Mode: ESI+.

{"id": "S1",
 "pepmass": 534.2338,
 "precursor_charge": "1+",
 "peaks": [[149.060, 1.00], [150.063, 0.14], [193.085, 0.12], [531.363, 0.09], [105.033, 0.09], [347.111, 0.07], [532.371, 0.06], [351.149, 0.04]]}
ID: C27H36NO10+; most likely C27H32O10 as [M+NH4]+. No structure assigned. tR 6.4 min.
Chance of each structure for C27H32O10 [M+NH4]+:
  O=C(CCCC(=O)OCCOCCOC(=O)c1ccccc1)OCCOCCOC(=O)c1ccccc1 (in silico) 0.17
  CC(CC(=O)OCCOCCOC(=O)c1ccccc1)C(=O)OCCOCCOC(=O)c1ccccc1 (in silico) 0.03
  none of these 0.80
Assigned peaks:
  105.033 = C7H5O+
  149.060 = C9H9O2+
  193.085 = C11H13O3+
  347.111 = C18H19O7+

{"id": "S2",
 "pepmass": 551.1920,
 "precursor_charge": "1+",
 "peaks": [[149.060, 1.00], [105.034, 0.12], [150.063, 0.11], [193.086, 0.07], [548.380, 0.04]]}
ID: C30H31O10+; most likely C30H30O10 as [M+H]+. No structure assigned. tR 6.7 min.
Chance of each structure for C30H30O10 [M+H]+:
  O=C(OCCOCCOC(=O)c1ccccc1C(=O)OCCOCCOC(=O)c1ccccc1)c1ccccc1 (in silico) 0.22
  none of these 0.78
Assigned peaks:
  105.034 = C7H5O+
  149.060 = C9H9O2+
  193.086 = C11H13O3+

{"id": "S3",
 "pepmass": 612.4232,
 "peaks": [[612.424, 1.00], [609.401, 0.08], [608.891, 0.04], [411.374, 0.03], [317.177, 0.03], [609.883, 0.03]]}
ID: No annotation. tR 8.3 min.

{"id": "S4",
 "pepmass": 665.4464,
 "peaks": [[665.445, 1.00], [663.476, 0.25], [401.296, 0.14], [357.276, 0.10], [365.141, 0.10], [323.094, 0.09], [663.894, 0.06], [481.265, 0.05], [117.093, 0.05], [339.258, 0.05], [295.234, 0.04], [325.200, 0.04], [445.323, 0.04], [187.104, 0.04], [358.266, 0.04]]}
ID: No annotation. tR 8.7 min.

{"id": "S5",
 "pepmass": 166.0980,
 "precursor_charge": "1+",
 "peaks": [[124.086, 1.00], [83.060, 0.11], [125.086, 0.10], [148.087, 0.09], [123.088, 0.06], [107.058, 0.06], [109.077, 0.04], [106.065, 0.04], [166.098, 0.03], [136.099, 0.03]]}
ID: C8H12N3O+; most likely C8H11N3O as [M+H]+. No structure assigned. Class: Organonitrogen compounds. tR 12.1 min.
Chance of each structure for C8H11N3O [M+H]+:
  N-(4,6-dimethylpyrimidin-2-yl)acetamide, CC(=O)Nc1nc(C)cc(C)n1 0.05
  N-(2,5-dimethylpyrimidin-4-yl)acetamide, CC(=O)Nc1nc(C)ncc1C (in silico) 0.05
  none of these 0.90
Assigned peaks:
  83.060 = C4H7N2+
  124.086 = C6H10N3+
  148.087 = C8H10N3+
  166.098 = C8H12N3O+ precursor

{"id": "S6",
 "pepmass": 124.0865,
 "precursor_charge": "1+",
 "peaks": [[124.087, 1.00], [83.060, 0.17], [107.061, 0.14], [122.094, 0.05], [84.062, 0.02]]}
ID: Composition C6H10N3+; not identified further. Class: Diazines. tR 12.2 min.
Assigned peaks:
  83.060 = C4H7N2+
  107.061 = C6H7N2+
  124.087 = C6H10N3+ precursor

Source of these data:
Species: Homo sapiens
Mass spectrometer: maXis
Preparation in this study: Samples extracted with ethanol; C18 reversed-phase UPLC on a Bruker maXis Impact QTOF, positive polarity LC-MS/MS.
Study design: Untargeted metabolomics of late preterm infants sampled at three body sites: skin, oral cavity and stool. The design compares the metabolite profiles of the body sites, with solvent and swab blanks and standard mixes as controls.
Run details: material: skin swab; clinical group: healthy late preterm infant; method: C18 RP-UPLC maXis Impact positive mode
MassIVE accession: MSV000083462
